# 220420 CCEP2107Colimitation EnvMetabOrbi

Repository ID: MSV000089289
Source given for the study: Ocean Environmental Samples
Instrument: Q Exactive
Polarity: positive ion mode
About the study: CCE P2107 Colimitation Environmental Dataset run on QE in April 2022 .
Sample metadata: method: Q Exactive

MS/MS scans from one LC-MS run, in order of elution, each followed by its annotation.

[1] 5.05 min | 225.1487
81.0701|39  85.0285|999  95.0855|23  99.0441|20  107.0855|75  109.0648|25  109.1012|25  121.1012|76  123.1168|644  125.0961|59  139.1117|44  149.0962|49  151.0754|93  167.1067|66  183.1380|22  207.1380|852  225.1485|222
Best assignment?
C13H21O3+; most likely C13H20O3 as [M+H]+. No structure assigned.
Assigned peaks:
  85.0285 = C4H5O2+
  107.0855 = C8H11+
  121.1012 = C9H13+
  123.1168 = C9H15+
  125.0961 = C8H13O+
  139.1117 = C9H15O+ loss of C4H6O2
  149.0962 = C10H13O+ loss of C3H8O2
  151.0754 = C9H11O2+ loss of C4H10O
  167.1067 = C10H15O2+ loss of C3H6O
  207.1380 = C13H19O2+ loss of H2O
  225.1485 = C13H21O3+ (precursor)

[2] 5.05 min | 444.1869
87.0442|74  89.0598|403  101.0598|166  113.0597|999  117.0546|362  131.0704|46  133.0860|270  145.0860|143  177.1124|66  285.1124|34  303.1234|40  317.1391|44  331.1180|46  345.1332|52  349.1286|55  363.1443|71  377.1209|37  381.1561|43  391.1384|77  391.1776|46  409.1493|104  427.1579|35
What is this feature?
C20H30NO10+; most likely C20H26O10 as [M+NH4]+. No structure assigned.
Assigned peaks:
  87.0442 = C4H7O2+
  89.0598 = C4H9O2+
  101.0598 = C5H9O2+
  113.0597 = C6H9O2+
  117.0546 = C5H9O3+
  131.0704 = C6H11O3+
  133.0860 = C6H13O3+
  145.0860 = C7H13O3+
  177.1124 = C8H17O4+
  317.1391 = C18H21O5+
  331.1180 = C18H19O6+
  345.1332 = C19H21O6+ loss of CH9NO4
  349.1286 = C18H21O7+ loss of C2H9NO3
  363.1443 = C19H23O7+ loss of CH7NO3
  391.1384 = C20H23O8+ loss of 2 H2O + NH3
  409.1493 = C20H25O9+ loss of H2O + NH3

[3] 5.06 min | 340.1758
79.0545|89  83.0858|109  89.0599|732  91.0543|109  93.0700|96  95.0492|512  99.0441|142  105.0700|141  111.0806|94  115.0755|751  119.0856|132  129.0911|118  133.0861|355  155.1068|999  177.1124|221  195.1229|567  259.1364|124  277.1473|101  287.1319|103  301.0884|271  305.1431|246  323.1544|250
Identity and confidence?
C17H26NO6+; most likely C17H22O6 as [M+NH4]+. No structure assigned.
Assigned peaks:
  79.0545 = C6H7+
  83.0858 = C6H11+
  89.0599 = C4H9O2+
  91.0543 = C7H7+
  93.0700 = C7H9+
  95.0492 = C6H7O+
  99.0441 = C5H7O2+
  105.0700 = C8H9+
  111.0806 = C7H11O+
  115.0755 = C6H11O2+
  119.0856 = C9H11+
  129.0911 = C7H13O2+
  133.0861 = C6H13O3+
  155.1068 = C9H15O2+
  177.1124 = C8H17O4+
  195.1229 = C8H19O5+

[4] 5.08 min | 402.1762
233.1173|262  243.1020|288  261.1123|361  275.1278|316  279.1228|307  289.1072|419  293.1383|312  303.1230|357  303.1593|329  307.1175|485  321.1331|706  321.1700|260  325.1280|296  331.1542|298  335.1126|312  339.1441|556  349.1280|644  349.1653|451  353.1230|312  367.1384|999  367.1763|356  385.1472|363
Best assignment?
C18H28NO9+; most likely C18H24O9 as [M+NH4]+. No structure assigned.
Assigned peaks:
  233.1173 = C14H17O3+
  243.1020 = C15H15O3+
  261.1123 = C15H17O4+
  275.1278 = C16H19O4+
  279.1228 = C15H19O5+
  289.1072 = C16H17O5+
  293.1383 = C16H21O5+
  303.1230 = C17H19O5+ loss of CH9NO4
  307.1175 = C16H19O6+ loss of C2H9NO3
  321.1331 = C17H21O6+ loss of CH7NO3
  325.1280 = C16H21O7+ loss of C2H7NO2
  335.1126 = C17H19O7+ loss of CH9NO2
  339.1441 = C17H23O7+ loss of CH5NO2
  349.1280 = C18H21O7+ loss of 2 H2O + NH3
  353.1230 = C17H21O8+ loss of CH7NO
  367.1384 = C18H23O8+ loss of H2O + NH3

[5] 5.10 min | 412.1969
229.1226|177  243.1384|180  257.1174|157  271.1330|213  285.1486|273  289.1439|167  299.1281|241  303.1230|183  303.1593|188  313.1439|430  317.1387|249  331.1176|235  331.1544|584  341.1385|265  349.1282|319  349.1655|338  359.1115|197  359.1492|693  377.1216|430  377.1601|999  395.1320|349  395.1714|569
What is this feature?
C20H30NO8+; most likely C20H26O8 as [M+NH4]+. No structure assigned.
Assigned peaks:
  229.1226 = C15H17O2+
  243.1384 = C16H19O2+
  271.1330 = C17H19O3+
  285.1486 = C18H21O3+
  289.1439 = C17H21O4+
  299.1281 = C18H19O4+
  303.1230 = C17H19O5+
  303.1593 = C18H23O4+
  313.1439 = C19H21O4+ loss of CH9NO4
  317.1387 = C18H21O5+ loss of C2H9NO3
  331.1176 = C18H19O6+ loss of C2H11NO2
  331.1544 = C19H23O5+ loss of CH7NO3
  341.1385 = C20H21O5+ loss of H9NO3
  349.1282 = C18H21O7+ loss of C2H9NO
  349.1655 = C19H25O6+ loss of CH5NO2
  359.1492 = C20H23O6+ loss of 2 H2O + NH3
  377.1601 = C20H25O7+ loss of H2O + NH3
  395.1714 = C20H27O8+ loss of NH3
